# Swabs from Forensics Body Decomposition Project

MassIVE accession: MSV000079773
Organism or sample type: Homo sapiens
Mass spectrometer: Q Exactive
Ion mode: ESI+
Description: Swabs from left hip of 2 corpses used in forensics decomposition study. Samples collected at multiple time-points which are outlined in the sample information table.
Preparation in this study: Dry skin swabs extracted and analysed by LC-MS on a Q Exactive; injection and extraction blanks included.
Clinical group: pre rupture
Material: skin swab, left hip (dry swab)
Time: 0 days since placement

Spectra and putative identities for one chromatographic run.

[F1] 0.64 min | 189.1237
75.0559 <51> = C2H7N2O+
86.0970 <999> = C5H12N+
87.0445 <148> = C4H7O2+
87.1001 <60>
105.9633 <75>
116.9665 <163>
130.0864 <53> = C6H12NO2+ (loss of C2H5NO)
132.1020 <772> = C6H14NO2+ (loss of C2H3NO)
133.1055 <58>
139.9821 <272>
143.1179 <611> = C7H15N2O+ (loss of CH2O2)
144.1214 <49>
165.9821 <42>
166.9807 <54>
167.9769 <547>
189.1243 <49> = precursor
ID: Likely formula C8H16N2O3 ([M+H]+, ion C8H17N2O3+).
Possible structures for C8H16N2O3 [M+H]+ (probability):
- Gly-Leu, CC(C)CC(NC(=O)CN)C(=O)O (0.35)
- Gly-Ile, CCC(C)C(NC(=O)CN)C(=O)O (0.08)
- other (0.57)

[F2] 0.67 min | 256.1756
89.0602 <999> = C4H9O2+ (*CCOCCO)
90.0635 <49>
133.0860 <695>
134.0893 <55>
140.0681 <89>
151.0964 <67> = C6H15O4+ (*OCCOCCOCCO)
177.1120 <102>
195.1228 <50> = C8H19O5+ (*OCCOCCOCCOCCO)
239.1487 <801> = C10H23O6+ (loss of NH3)
240.1523 <122>
ID: Best structure, with high confidence: pentaethylene glycol, OCCOCCOCCOCCOCCO (C10H22O6, [M+NH4]+).
Possible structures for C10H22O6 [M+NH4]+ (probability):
- pentaethylene glycol, OCCOCCOCCOCCOCCO (0.90)
- other (0.10)

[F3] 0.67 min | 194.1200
84.0813 <21> = C5H10N+
87.0446 <75> = C4H7O2+
89.0602 <387>
95.0860 <20> = C7H11+ (loss of C4H5NO2)
107.0494 <45> = C7H7O+ (loss of C4H9NO)
107.0707 <30>
109.9586 <22>
133.0860 <103>
135.0441 <502> = C8H7O2+ (loss of C3H9N)
136.0474 <55>
138.0662 <24>
141.9704 <25>
151.0963 <31>
170.9731 <34>
172.9538 <39>
178.0837 <28>
194.1175 <999> = precursor
ID: Composition C11H16NO2+; not identified further.

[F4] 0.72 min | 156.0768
83.0609 <40> = C4H7N2+ (*Cc1c[nH]cn1)
95.0608 <65> = C5H7N2+ (loss of CH3NO2)
97.0080 <73>
106.9923 <103>
110.0716 <999> = C5H8N3+ histidine immonium
111.0747 <62>
125.0026 <209>
156.0766 <278> = precursor
ID: Best structure, with high confidence: histidine, NC(Cc1c[nH]cn1)C(=O)O (C6H9N3O2, [M+H]+).
Possible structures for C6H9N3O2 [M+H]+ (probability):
- histidine, NC(Cc1c[nH]cn1)C(=O)O (0.94)
- other (0.06)

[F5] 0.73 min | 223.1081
91.0556 <50>
93.0704 <49> = C7H9+
119.0493 <92> = C8H7O+
120.0810 <958> = C8H10N+
121.0398 <464> = C6H5N2O+
121.0843 <89>
155.9746 <201>
156.9835 <49>
165.0545 <100> = C9H9O3+ (loss of C2H6N2)
166.0860 <66> = C9H12NO2+ (loss of C2H3NO)
176.9807 <47>
177.9590 <113>
178.1251 <91>
199.9970 <46>
200.9723 <173>
205.0971 <999> = C11H13N2O2+ (loss of H2O)
206.1003 <159>
223.1086 <258> = precursor
ID: Likely formula C11H14N2O3 ([M+H]+, ion C11H15N2O3+).
Possible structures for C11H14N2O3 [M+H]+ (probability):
- Glycyl-phenylalanine, NCC(=O)NC(Cc1ccccc1)C(=O)O (0.18)
- other (0.82)

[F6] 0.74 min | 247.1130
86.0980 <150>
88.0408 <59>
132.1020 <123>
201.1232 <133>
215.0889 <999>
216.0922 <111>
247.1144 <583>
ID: No confident match or formula.

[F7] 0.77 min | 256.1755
89.0602 <999> = C4H9O2+ (*CCOCCO)
90.0636 <55>
133.0860 <644>
134.0893 <45>
140.0681 <127>
151.0964 <65> = C6H15O4+ (*OCCOCCOCCO)
177.1120 <105>
195.1226 <47> = C8H19O5+ (*OCCOCCOCCOCCO)
239.1486 <770> = C10H23O6+ (loss of NH3)
240.1520 <113>
ID: Best structure, with high confidence: pentaethylene glycol, OCCOCCOCCOCCOCCO (C10H22O6, [M+NH4]+).
Possible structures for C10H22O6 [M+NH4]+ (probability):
- pentaethylene glycol, OCCOCCOCCOCCOCCO (0.90)
- other (0.10)

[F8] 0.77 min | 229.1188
84.0449 <672> = C4H6NO+
86.0969 <406> = C5H12N+
116.0708 <345> = C5H10NO2+
118.0865 <626> = C5H12NO2+
138.0913 <82> = C8H12NO+ (loss of C2H5NO3)
155.1178 <75> = C8H15N2O+ (loss of C2H2O3)
183.1128 <999> = C9H15N2O2+ (loss of CH2O2)
184.1163 <127>
229.1197 <141> = precursor
ID: C10H16N2O4, [M+H]+: Pyroglutamylvaline or an isomer (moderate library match). CC(C)C(NC(=O)C1CCC(=O)N1)C(=O)O

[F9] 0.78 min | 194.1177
87.0445 <21> = C4H7O2+
89.0602 <163>
107.0495 <38> = C7H7O+ (loss of C4H9NO)
121.0286 <24> = C7H5O2+ (loss of C4H11N)
133.0860 <45>
135.0441 <477> = C8H7O2+ (loss of C3H9N)
136.0474 <55>
138.0660 <27>
141.9701 <30>
170.9731 <51>
172.9536 <32>
194.1175 <999> = precursor
ID: Composition C11H16NO2+; not identified further.

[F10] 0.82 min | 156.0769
95.0608 <56> = C5H7N2+ (loss of CH3NO2)
97.0080 <88>
106.9923 <125>
110.0715 <999> = C5H8N3+ histidine immonium
111.0749 <70>
111.9686 <41>
125.0026 <295>
126.9557 <43>
156.0766 <243> = precursor
ID: Best structure, with high confidence: histidine, NC(Cc1c[nH]cn1)C(=O)O (C6H9N3O2, [M+H]+).
Possible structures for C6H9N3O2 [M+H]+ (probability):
- histidine, NC(Cc1c[nH]cn1)C(=O)O (0.93)
- other (0.07)

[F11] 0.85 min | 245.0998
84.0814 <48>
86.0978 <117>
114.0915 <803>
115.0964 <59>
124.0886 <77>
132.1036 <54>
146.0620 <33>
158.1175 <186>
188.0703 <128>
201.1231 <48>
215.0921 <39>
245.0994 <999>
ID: No annotation.

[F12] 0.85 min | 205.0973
118.0652 <84> = C8H8N+ (loss of C3H5NO2)
132.0807 <45> = C9H10N+ (loss of C2H3NO2)
144.0807 <116> = C10H10N+ (loss of CH3NO2)
146.0598 <684> = C9H8NO+ (loss of C2H5NO)
147.0632 <85>
159.0914 <80> = C10H11N2+ (loss of CH2O2)
188.0703 <999> = C11H10NO2+ (loss of NH3)
189.0736 <155>
ID: Level 2: Tryptophan | C11H12N2O2 | [M+H]+ | NC(Cc1c[nH]c2ccccc12)C(=O)O The spectrum does not separate it from O=C(O)CNCc1c[nH]c2ccccc12.

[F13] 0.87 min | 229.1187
84.0449 <658> = C4H6NO+
86.0969 <329> = C5H12N+
116.0708 <394> = C5H10NO2+
118.0864 <600> = C5H12NO2+
138.0913 <82> = C8H12NO+ (loss of C2H5NO3)
155.1178 <72> = C8H15N2O+ (loss of C2H2O3)
183.1127 <999> = C9H15N2O2+ (loss of CH2O2)
184.1162 <119>
229.1194 <137> = precursor
ID: Formula C10H16N2O4, ion [M+H]+. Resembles Pyroglutamylvaline (C(C)(C)C(NC(=O)C1CCC(=O)N1)C(=O)O) but not peak for peak; possibly an isomer.

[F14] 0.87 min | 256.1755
89.0602 <999> = C4H9O2+ (*CCOCCO)
90.0635 <51>
133.0859 <699>
134.0893 <54>
140.0681 <128>
151.0964 <68> = C6H15O4+ (*OCCOCCOCCO)
177.1121 <99>
195.1225 <44> = C8H19O5+ (*OCCOCCOCCOCCO)
239.1486 <826> = C10H23O6+ (loss of NH3)
240.1523 <117>
ID: Best structure, with high confidence: pentaethylene glycol, OCCOCCOCCOCCOCCO (C10H22O6, [M+NH4]+).
Possible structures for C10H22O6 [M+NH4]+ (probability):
- pentaethylene glycol, OCCOCCOCCOCCOCCO (0.91)
- other (0.09)

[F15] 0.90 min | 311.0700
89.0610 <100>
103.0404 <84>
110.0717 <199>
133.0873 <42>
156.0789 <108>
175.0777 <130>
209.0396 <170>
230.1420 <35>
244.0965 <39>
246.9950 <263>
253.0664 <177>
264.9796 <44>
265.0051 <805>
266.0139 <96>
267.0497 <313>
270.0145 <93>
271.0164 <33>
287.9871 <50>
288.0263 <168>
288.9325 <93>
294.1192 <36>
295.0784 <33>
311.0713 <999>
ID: No confident match or formula.

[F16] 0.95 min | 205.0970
118.0652 <78> = C8H8N+ (loss of C3H5NO2)
132.0807 <41> = C9H10N+ (loss of C2H3NO2)
144.0807 <113> = C10H10N+ (loss of CH3NO2)
146.0598 <674> = C9H8NO+ (loss of C2H5NO)
147.0633 <81>
159.0914 <79> = C10H11N2+ (loss of CH2O2)
188.0703 <999> = C11H10NO2+ (loss of NH3)
189.0737 <154>
ID: [M+H]+, C11H12N2O2, NC(Cc1c[nH]c2ccccc12)C(=O)O, Tryptophan [level 2] Ambiguous: O=C(O)CNCc1c[nH]c2ccccc12 fits too.

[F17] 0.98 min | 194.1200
87.0446 <32> = C4H7O2+
89.0602 <214>
107.0494 <38> = C7H7O+ (loss of C4H9NO)
133.0859 <54>
135.0440 <488> = C8H7O2+ (loss of C3H9N)
136.0474 <45>
138.0659 <20>
139.0514 <29>
141.9703 <23>
170.9732 <32>
172.9539 <21>
194.1174 <999> = precursor
ID: Composition C11H16NO2+; not identified further.

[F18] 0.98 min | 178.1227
88.0229 <18>
89.0611 <18>
91.0556 <105>
98.9845 <65>
119.0493 <434> = C8H7O+ (loss of C3H9N)
120.0526 <42>
121.0666 <21>
132.0824 <22>
136.0746 <22>
139.0514 <32>
147.0439 <28>
155.9747 <56>
161.0601 <22>
172.9525 <48>
174.9850 <66>
178.1224 <999> = precursor
ID: Composition C11H16NO+; not identified further.
